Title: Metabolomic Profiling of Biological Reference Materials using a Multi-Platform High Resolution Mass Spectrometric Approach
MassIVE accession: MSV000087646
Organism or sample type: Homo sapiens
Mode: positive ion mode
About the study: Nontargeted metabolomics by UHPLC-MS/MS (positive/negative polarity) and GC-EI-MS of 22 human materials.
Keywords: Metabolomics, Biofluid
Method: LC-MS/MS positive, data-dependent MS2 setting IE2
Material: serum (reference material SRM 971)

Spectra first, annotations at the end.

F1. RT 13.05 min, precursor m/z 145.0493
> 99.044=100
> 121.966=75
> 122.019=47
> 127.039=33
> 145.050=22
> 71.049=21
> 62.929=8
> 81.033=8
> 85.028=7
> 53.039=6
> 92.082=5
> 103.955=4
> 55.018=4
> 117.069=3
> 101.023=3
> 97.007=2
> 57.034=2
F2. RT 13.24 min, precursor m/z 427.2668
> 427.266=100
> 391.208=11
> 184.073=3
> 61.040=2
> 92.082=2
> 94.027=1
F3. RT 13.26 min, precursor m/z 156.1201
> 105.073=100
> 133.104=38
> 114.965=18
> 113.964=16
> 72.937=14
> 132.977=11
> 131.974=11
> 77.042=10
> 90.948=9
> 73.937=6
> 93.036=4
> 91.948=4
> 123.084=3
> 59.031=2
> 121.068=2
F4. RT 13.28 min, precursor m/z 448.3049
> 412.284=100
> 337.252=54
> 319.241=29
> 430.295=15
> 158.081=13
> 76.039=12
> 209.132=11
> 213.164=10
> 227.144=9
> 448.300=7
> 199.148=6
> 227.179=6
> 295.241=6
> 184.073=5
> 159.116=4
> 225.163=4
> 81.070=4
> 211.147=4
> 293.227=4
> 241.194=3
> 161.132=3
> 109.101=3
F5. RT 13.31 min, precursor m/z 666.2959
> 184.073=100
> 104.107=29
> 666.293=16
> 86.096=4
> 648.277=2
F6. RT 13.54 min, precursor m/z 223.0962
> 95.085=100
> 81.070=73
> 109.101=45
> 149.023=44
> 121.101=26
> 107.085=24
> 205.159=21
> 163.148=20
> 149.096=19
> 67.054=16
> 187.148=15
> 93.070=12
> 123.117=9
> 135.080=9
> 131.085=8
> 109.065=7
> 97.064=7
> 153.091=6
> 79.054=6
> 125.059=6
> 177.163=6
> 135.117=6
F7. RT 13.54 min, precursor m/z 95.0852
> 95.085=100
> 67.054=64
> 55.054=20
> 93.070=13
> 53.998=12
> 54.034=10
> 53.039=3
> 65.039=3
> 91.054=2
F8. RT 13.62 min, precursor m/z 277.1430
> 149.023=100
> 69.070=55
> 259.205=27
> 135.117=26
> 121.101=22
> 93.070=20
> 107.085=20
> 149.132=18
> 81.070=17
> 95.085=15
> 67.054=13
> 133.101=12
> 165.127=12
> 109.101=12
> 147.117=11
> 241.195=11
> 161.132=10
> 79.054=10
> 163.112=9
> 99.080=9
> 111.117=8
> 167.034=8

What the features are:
F1 (145.0493): Ion formula C6H9O4+; adduct and structure open.
Peaks: 53.039 C4H5+ loss of C2H4O4 | 71.049 C4H7O+ loss of C2H2O3 | 81.033 C5H5O+ loss of CH2O2 + H2O | 85.028 C4H5O2+ loss of C2H4O2 | 99.044 C5H7O2+ loss of CH2O2 | 127.039 C6H7O3+ loss of H2O | 145.050 C6H9O4+ precursor
F2 (427.2668): Not annotated.
F3 (156.1201): Unassigned.
F4 (448.3049): Neutral formula C26H43NO6 ([M+H-H2O]+); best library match glycocholic acid, SMILES CC(CCC(=O)NCC(=O)O)C1CCC2C3C(O)CC4CC(O)CCC4(C)C3CC(O)C12C.
Peaks: 76.039 C2H6NO2+ | 81.070 C6H9+ | 109.101 C8H13+ | 158.081 C7H12NO3+ (*C(C)CCC(=O)NCC(=O)O) | 159.116 C12H15+ | 161.132 C12H17+ | 199.148 C15H19+ | 209.132 C16H17+ | 213.164 C16H21+ | 225.163 C17H21+ | 227.144 C16H19O+ | 227.179 C17H23+ | 241.194 C18H25+ | 295.241 C22H31+ | 319.241 C24H31+ | 337.252 C24H33O+ | 412.284 C26H38NO3+ loss of 2 H2O | 430.295 C26H40NO4+ loss of H2O | 448.300 C26H42NO5+ precursor
F5 (666.2959): Unassigned.
F6 (223.0962): Likely formula C12H14O4 ([M+H]+, ion C12H15O4+).
Peaks: 67.054 C5H7+ | 79.054 C6H7+ | 81.070 C6H9+ | 93.070 C7H9+ | 95.085 C7H11+ | 97.064 C6H9O+ | 107.085 C8H11+ | 109.065 C7H9O+ | 109.101 C8H13+ | 121.101 C9H13+ | 123.117 C9H15+ loss of C3O4 | 125.059 C7H9O2+ loss of C5H6O2 | 131.085 C10H11+ loss of C2H4O4 | 135.080 C9H11O+ loss of C3H4O3 | 135.117 C10H15+ loss of C2O4 | 149.023 C8H5O3+ loss of C4H10O | 149.096 C10H13O+ loss of C2H2O3 | 153.091 C9H13O2+ loss of C3H2O2
F7 (95.0852): Ion formula C7H11+; adduct and structure open.
Peaks: 53.039 C4H5+ loss of C3H6 | 55.054 C4H7+ loss of C3H4 | 67.054 C5H7+ loss of C2H4 | 95.085 C7H11+ precursor
F8 (277.1430): Ion formula C16H21O4+; adduct and structure open.
Peaks: 67.054 C5H7+ | 69.070 C5H9+ | 79.054 C6H7+ | 81.070 C6H9+ | 93.070 C7H9+ | 95.085 C7H11+ | 99.080 C6H11O+ | 107.085 C8H11+ | 109.101 C8H13+ | 111.117 C8H15+ | 121.101 C9H13+ | 133.101 C10H13+ | 135.117 C10H15+ | 147.117 C11H15+ | 149.023 C8H5O3+ | 149.132 C11H17+ | 161.132 C12H17+ | 163.112 C11H15O+ | 165.127 C11H17O+ | 167.034 C8H7O4+
